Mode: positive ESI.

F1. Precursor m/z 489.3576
489.359 100 C30H49O5+ precursor
67.055 77 C5H7+
81.071 48 C6H9+
109.102 48 C8H13+
93.070 40 C7H9+
119.086 35 C9H11+
79.055 34 C6H7+
105.070 33 C8H9+
95.086 32 C7H11+
91.055 29 C7H7+
55.055 25 C4H7+
131.086 24 C10H11+
133.101 23 C10H13+
145.101 21 C11H13+
121.102 21 C9H13+
397.310 21 C27H41O2+ (C3H8O3 lost)
107.086 20 C8H11+
471.351 18
69.071 17 C5H9+
147.117 15 C11H15+
159.117 14 C12H15+
117.070 12 C9H9+
173.118 11 C9H17O3+
379.300 11 C27H39O+ (C3H10O4 lost)
135.117 11 C10H15+
173.133 10 C13H17+
95.050 9 C6H7O+
161.133 9 C12H17+
83.086 8 C6H11+
129.070 8 C10H9+
143.086 8 C11H11+
171.117 8 C13H15+
157.102 7 C12H13+
97.102 7 C7H13+
149.133 7 C11H17+
391.284 7 C24H39O4+ (C6H10O lost)
The ion is C30H49O5+. CE 27.5.

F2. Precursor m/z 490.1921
120.081 100 C8H10N+
166.086 48 C9H12NO2+
103.055 8 C8H7+
The ion is C21H32NO12+. Class: Carboxylic acids and derivatives. CE 27.5.

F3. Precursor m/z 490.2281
165.127 100 C11H17O+
207.138 49 C13H19O2+
85.029 48 C4H5O2+
123.081 43 C8H11O+
127.039 29 C6H7O3+
137.096 27 C9H13O+
147.117 19 C11H15+
123.117 19 C9H15+
121.101 16 C9H13+
97.029 16 C5H5O2+
109.065 15 C7H9O+
189.127 15 C13H17O+
109.029 14 C6H5O2+
81.034 14 C5H5O+
81.071 14 C6H9+
69.034 12 C4H5O+
107.086 12 C8H11+
95.086 12 C7H11+
179.143 12 C12H19O+
105.019 12 C3H5O4+
87.008 11 C3H3O3+
109.101 11 C8H13+
105.070 10 C8H9+
225.148 10 C13H21O3+
119.086 10 C9H11+
67.055 10 C5H7+
149.096 9 C10H13O+
91.055 9 C7H7+
105.034 9 C7H5O+
93.070 9 C7H9+
231.049 8 C9H11O7+
55.055 8 C4H7+
145.050 8 C6H9O4+
133.101 7 C10H13+
161.132 7 C12H17+
83.050 7 C5H7O+
Likely formula C22H32O11 ([M+NH4]+, ion C22H36NO11+). CE 27.5.

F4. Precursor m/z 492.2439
227.164 100 C13H23O3+
191.143 38 C13H19O+
209.154 28 C13H21O2+
330.263 24
85.029 24 C4H5O2+
107.086 23 C8H11+
121.101 18 C9H13+
69.034 17 C4H5O+
312.254 17 C18H34NO3+ (C4H4O8 lost)
151.112 17 C10H15O+
81.071 16 C6H9+
127.039 15 C6H7O3+
109.102 15 C8H13+
173.132 15 C13H17+
95.086 14 C7H11+
163.148 13 C12H19+
252.232 13 C16H30NO+
97.029 12 C5H5O2+
67.055 12 C5H7+
137.096 12 C9H13O+
250.252 11 C17H32N+
149.132 11 C11H17+
474.307 11
81.034 11 C5H5O+
109.029 11 C6H5O2+
294.242 11 C18H32NO2+ (C4H6O9 lost)
93.071 10 C7H9+
166.086 8 C9H12NO2+
276.232 8 C18H30NO+
69.071 8 C5H9+
70.066 7
353.113 7
87.008 7 C3H3O3+
105.070 7 C8H9+
169.123 7 C10H17O2+
145.049 7 C6H9O4+
Likely formula C22H34O11 ([M+NH4]+, ion C22H38NO11+). CE 27.5.

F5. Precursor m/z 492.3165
492.317 100 C24H46NO9+ precursor
474.306 25 C24H44NO8+ (H2O lost)
252.232 21 C16H30NO+
276.232 17
250.253 16 C17H32N+
70.066 12 C4H8N+
294.243 12 C18H32NO2+ (C6H14O7 lost)
95.086 9 C7H11+
312.253 9 C18H34NO3+ (C6H12O6 lost)
81.071 8 C6H9+
67.055 8 C5H7+
456.296 6 C24H42NO7+ (2 H2O lost)
81.034 5 C5H5O+
55.055 4 C4H7+
98.097 4 C6H12N+
93.070 4 C7H9+
79.055 4 C6H7+
84.081 3 C5H10N+
109.029 3 C6H5O2+
270.243 3 C16H32NO2+
107.086 3 C8H11+
69.071 3 C5H9+
85.029 3 C4H5O2+
109.102 3 C8H13+
57.034 2 C3H5O+
74.061 2 C3H8NO+
121.101 2 C9H13+
91.055 2 C7H7+
268.264 2 C17H34NO+
56.050 2 C3H6N+
248.237 2 C17H30N+
58.066 2 C3H8N+
69.034 2 C4H5O+
96.081 2 C6H10N+
72.082 1 C4H10N+
135.117 1 C10H15+
Likely formula C24H45NO9 ([M+H]+, ion C24H46NO9+). CE 27.5.

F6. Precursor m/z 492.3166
492.317 100 C24H46NO9+ precursor
330.264 54 C18H36NO4+ (C6H10O5 lost)
250.253 32 C17H32N+
312.253 25 C18H34NO3+ (C6H12O6 lost)
268.263 18 C17H34NO+
85.029 13 C4H5O2+
252.232 13 C16H30NO+
69.034 10 C4H5O+
81.070 10 C6H9+
95.086 9 C7H11+
67.055 8 C5H7+
294.243 6 C18H32NO2+ (C6H14O7 lost)
70.066 6 C4H8N+
97.029 6 C5H5O2+
276.231 5
84.081 5 C5H10N+
109.102 4 C8H13+
55.055 4 C4H7+
74.061 4 C3H8NO+
93.070 4 C7H9+
69.987 4
69.071 3 C5H9+
98.097 3 C6H12N+
61.029 3 C2H5O2+
79.055 3 C6H7+
56.050 3 C3H6N+
81.034 3 C5H5O+
127.039 3 C6H7O3+
474.307 3 C24H44NO8+ (H2O lost)
58.066 2 C3H8N+
73.029 2
107.086 2
57.034 2
72.081 2
87.045 2
331.266 2
Likely formula C24H45NO9 ([M+H]+, ion C24H46NO9+). Class: Fatty Acyls. CE 27.5.
Chance of each structure for C24H45NO9 [M+H]+: 0.21 CC(O)C1CCC(CCCCCCCCCC(CC(=O)O)OC2OC(CO)C(O)C(O)C2O)N1 | 0.13 CC1NC(CCCCCCCCCC(CC(=O)O)OC2OC(CO)C(O)C(O)C2O)CCC1O | 0.03 CCCCCCCCC(=O)CCCCC1NC(CO)C(O)C1OC1OC(CO)C(O)C(O)C1O | 0.63 something else

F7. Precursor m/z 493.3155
275.200 100 C18H27O2+
79.055 67 C6H7+
149.096 57 C10H13O+
107.086 56 C8H11+
67.055 53 C5H7+
105.070 51 C8H9+
93.070 49 C7H9+
81.071 41 C6H9+
91.055 35 C7H7+
109.102 32 C8H13+
55.055 32 C4H7+
119.086 31 C9H11+
95.086 30 C7H11+
107.050 29 C7H7O+
131.085 25 C10H11+
133.101 23 C10H13+
83.050 21 C5H7O+
257.189 19
147.117 17 C11H15+
97.102 16 C7H13+
189.112 16 C9H17O4+
121.102 16 C9H13+
125.096 15 C8H13O+
117.070 15 C9H9+
83.086 14 C6H11+
69.071 13 C5H9+
55.019 12 C3H3O+
173.118 12 C9H17O3+
95.049 12 C6H7O+
97.065 11 C6H9O+
209.155 11
145.101 11 C11H13+
229.195 10 C17H25+
135.081 9 C9H11O+
98.985 9
159.117 8 C12H15+
The ion is C28H45O7+. CE 27.5.

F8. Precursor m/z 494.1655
179.070 100 C10H11O3+
91.055 83 C7H7+
85.029 19 C4H5O2+
127.039 18 C6H7O3+
97.029 17 C5H5O2+
69.935 16
81.034 14 C5H5O+
67.055 13 C5H7+
93.070 12 C7H9+
107.050 11 C7H7O+
69.034 10 C4H5O+
81.071 10 C6H9+
69.939 10
119.050 9 C8H7O+
145.049 9 C6H9O4+
107.086 7 C8H11+
151.075 7 C9H11O2+
95.086 7 C7H11+
99.045 7 C5H7O2+
161.060 7 C10H9O2+
165.092 7 C10H13O2+
55.019 7 C3H3O+
105.019 6 C3H5O4+
105.070 6 C8H9+
121.101 6 C9H13+
87.008 6 C3H3O3+
123.116 6 C9H15+
109.029 6 C6H5O2+
69.071 5 C5H9+
79.055 5 C6H7+
57.034 5 C3H5O+
421.096 4
167.891 4
Likely formula C23H24O11 ([M+NH4]+, ion C23H28NO11+). CE 27.5.

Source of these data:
Organism listed for the study: Morus alba
MS platform: Q Exactive
Study: Reference metabolome of Morus alba, several tissues, redundant spectra removed
